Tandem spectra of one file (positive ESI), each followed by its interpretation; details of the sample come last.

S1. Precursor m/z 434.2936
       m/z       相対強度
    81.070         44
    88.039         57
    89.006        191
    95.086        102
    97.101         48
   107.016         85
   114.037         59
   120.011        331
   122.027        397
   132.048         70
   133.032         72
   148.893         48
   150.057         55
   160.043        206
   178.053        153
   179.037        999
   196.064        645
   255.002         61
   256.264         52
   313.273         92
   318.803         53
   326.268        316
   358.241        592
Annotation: C22H44NO5S+; most likely C22H43NO5S as [M+H]+. No structure assigned. Class: Carboxylic acids and derivatives. It comes off at 325 s.
Peak assignments: m/z 358.241 C19H36NO3S+ loss of C3H8O2; m/z 326.268 C19H36NO3+; m/z 313.273 C19H37O3+; m/z 256.264 C16H34NO+; m/z 196.064 C6H14NO4S+; m/z 179.037 C6H11O4S+; m/z 178.053 C6H12NO3S+; m/z 160.043 C6H10NO2S+; m/z 133.032 C5H9O2S+; m/z 132.048 C5H10NOS+; m/z 122.027 C3H8NO2S+; m/z 120.011 C3H6NO2S+; m/z 114.037 C5H8NS+; m/z 107.016 C3H7O2S+; m/z 97.101 C7H13+; m/z 95.086 C7H11+; m/z 89.006 C3H5OS+; m/z 88.039 C3H6NO2+; m/z 81.070 C6H9+
Possible structures for C22H43NO5S [M+H]+ (probability): CCCCCCCCCCCCCCCC(=O)NC(CSCC(O)CO)C(=O)O 50%; CCCCCCCCCCCCCCCC(=O)NC(CSC(CO)CO)C(=O)O 9%; none of these 41%

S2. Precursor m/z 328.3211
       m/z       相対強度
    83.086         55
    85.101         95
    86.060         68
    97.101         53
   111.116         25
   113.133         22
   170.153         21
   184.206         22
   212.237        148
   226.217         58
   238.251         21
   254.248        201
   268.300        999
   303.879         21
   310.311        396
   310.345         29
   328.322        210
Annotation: C20H42NO2+; most likely C20H41NO2 as [M+H]+. No structure assigned. It comes off at 338 s.
Peak assignments: m/z 328.322 C20H42NO2+ (precursor); m/z 310.311 C20H40NO+ loss of H2O; m/z 268.300 C18H38N+ loss of C2H4O2; m/z 254.248 C16H32NO+ loss of C4H10O; m/z 226.217 C14H28NO+; m/z 212.237 C14H30N+; m/z 97.101 C7H13+; m/z 86.060 C4H8NO+; m/z 85.101 C6H13+; m/z 83.086 C6H11+
Possible structures for C20H41NO2 [M+H]+ (probability): N-[(2S,3R)-3-hydroxyoctadecan-2-yl]acetamide, CCCCCCCCCCCCCCCC(O)C(C)NC(C)=O 10%; N-(18-hydroxyoctadecyl)acetamide, CC(=O)NCCCCCCCCCCCCCCCCCCO 10%; CCCCCCC(O)CCCCCCCCCCCNC(C)=O (in silico) 9%; none of these 71%

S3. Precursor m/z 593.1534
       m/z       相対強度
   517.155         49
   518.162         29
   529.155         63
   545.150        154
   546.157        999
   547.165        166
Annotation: Not annotated. It comes off at 330 s.

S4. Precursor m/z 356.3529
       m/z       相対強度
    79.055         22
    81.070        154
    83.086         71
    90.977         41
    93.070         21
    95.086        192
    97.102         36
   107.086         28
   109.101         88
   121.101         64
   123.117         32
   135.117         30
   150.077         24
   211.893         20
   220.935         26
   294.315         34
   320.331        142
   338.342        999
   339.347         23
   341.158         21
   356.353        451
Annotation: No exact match. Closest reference: FA 22:1 ([M+H]+ 339.3258), shifted by +17.0265 (+H3N). Ion formula C22H46NO2+. The link is tentative. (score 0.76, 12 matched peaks). It comes off at 329 s.
Peak assignments: m/z 356.353 C22H46NO2+ (precursor); m/z 338.342 C22H44NO+ loss of H2O; m/z 320.331 C22H42N+ loss of 2 H2O; m/z 135.117 C10H15+; m/z 123.117 C9H15+; m/z 121.101 C9H13+; m/z 109.101 C8H13+; m/z 107.086 C8H11+; m/z 97.102 C7H13+; m/z 95.086 C7H11+; m/z 93.070 C7H9+; m/z 83.086 C6H11+; m/z 81.070 C6H9+

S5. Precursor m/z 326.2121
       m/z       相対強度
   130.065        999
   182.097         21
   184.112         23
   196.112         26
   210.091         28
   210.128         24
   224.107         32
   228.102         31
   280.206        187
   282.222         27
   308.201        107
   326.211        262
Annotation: C21H28NO2+; most likely C21H27NO2 as [M+H]+. No structure assigned. Class: Indoles and derivatives. It comes off at 330 s.
Peak assignments: m/z 326.211 C21H28NO2+ (precursor); m/z 308.201 C21H26NO+ loss of H2O; m/z 280.206 C20H26N+ loss of CH2O2; m/z 130.065 C9H8N+

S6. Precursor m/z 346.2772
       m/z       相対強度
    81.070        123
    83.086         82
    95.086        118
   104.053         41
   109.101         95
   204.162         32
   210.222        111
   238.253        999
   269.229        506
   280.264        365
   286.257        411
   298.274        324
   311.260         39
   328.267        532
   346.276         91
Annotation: C19H40NO2S+; most likely C19H39NO2S as [M+H]+. No structure assigned. Class: Carboxylic acids and derivatives. It comes off at 337 s.
Peak assignments: m/z 346.276 C19H40NO2S+ (precursor); m/z 328.267 C19H38NOS+ loss of H2O; m/z 298.274 C18H36NO2+ loss of CH4S; m/z 286.257 C17H36NS+ loss of C2H4O2; m/z 280.264 C18H34NO+ loss of CH6OS; m/z 269.229 C17H33S+ loss of C2H7NO2; m/z 238.253 C16H32N+; m/z 210.222 C14H28N+; m/z 109.101 C8H13+; m/z 104.053 C4H10NS+; m/z 95.086 C7H11+; m/z 83.086 C6H11+; m/z 81.070 C6H9+

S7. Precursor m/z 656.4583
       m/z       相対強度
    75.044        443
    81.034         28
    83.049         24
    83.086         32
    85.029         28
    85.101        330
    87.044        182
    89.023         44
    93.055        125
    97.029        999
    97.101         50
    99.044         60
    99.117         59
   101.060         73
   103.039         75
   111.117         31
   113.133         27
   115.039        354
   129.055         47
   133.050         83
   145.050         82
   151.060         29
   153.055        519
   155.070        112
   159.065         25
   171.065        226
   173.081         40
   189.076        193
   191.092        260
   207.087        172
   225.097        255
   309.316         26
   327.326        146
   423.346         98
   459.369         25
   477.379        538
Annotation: C32H66NO12+; most likely C32H62O12 as [M+NH4]+. No structure assigned. It comes off at 335 s.
Peak assignments: m/z 477.379 C26H53O7+; m/z 327.326 C21H43O2+; m/z 225.097 C8H17O7+; m/z 207.087 C8H15O6+; m/z 191.092 C8H15O5+; m/z 189.076 C8H13O5+; m/z 173.081 C8H13O4+; m/z 171.065 C8H11O4+; m/z 155.070 C8H11O3+; m/z 153.055 C8H9O3+; m/z 145.050 C6H9O4+; m/z 133.050 C5H9O4+; m/z 129.055 C6H9O3+; m/z 115.039 C5H7O3+; m/z 103.039 C4H7O3+; m/z 101.060 C5H9O2+; m/z 99.117 C7H15+; m/z 99.044 C5H7O2+; m/z 97.101 C7H13+; m/z 97.029 C5H5O2+; m/z 93.055 C3H9O3+; m/z 89.023 C3H5O3+; m/z 87.044 C4H7O2+; m/z 85.101 C6H13+; m/z 75.044 C3H7O2+

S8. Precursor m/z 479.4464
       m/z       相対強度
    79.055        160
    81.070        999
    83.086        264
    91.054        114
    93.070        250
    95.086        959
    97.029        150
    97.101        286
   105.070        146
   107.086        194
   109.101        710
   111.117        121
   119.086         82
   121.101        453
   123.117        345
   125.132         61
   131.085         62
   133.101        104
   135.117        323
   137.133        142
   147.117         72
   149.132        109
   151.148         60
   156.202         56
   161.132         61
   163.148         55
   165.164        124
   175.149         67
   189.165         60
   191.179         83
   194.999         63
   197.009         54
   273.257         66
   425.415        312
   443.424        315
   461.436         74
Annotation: The ion is C31H59O3+. It comes off at 339 s.
Peak assignments: m/z 461.436 C31H57O2+ loss of H2O; m/z 443.424 C31H55O+ loss of 2 H2O; m/z 425.415 C31H53+ loss of 3 H2O; m/z 191.179 C14H23+; m/z 175.149 C13H19+; m/z 165.164 C12H21+; m/z 163.148 C12H19+; m/z 161.132 C12H17+; m/z 151.148 C11H19+; m/z 149.132 C11H17+; m/z 147.117 C11H15+; m/z 137.133 C10H17+; m/z 135.117 C10H15+; m/z 133.101 C10H13+; m/z 131.085 C10H11+; m/z 125.132 C9H17+; m/z 123.117 C9H15+; m/z 121.101 C9H13+; m/z 119.086 C9H11+; m/z 111.117 C8H15+; m/z 109.101 C8H13+; m/z 107.086 C8H11+; m/z 105.070 C8H9+; m/z 97.101 C7H13+; m/z 97.029 C5H5O2+; m/z 95.086 C7H11+; m/z 93.070 C7H9+; m/z 91.054 C7H7+; m/z 83.086 C6H11+; m/z 81.070 C6H9+; m/z 79.055 C6H7+

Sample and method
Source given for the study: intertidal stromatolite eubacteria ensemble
Mass spectrometer: Q Exactive
Preparation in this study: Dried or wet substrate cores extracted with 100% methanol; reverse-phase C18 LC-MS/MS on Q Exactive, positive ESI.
Sample: material: stromatolite substrate core; extract: methanol (100%); core depth: top; method: C18 reverse phase, positive ESI, Q Exactive; time: day 2; setting: Middle of pool
Title: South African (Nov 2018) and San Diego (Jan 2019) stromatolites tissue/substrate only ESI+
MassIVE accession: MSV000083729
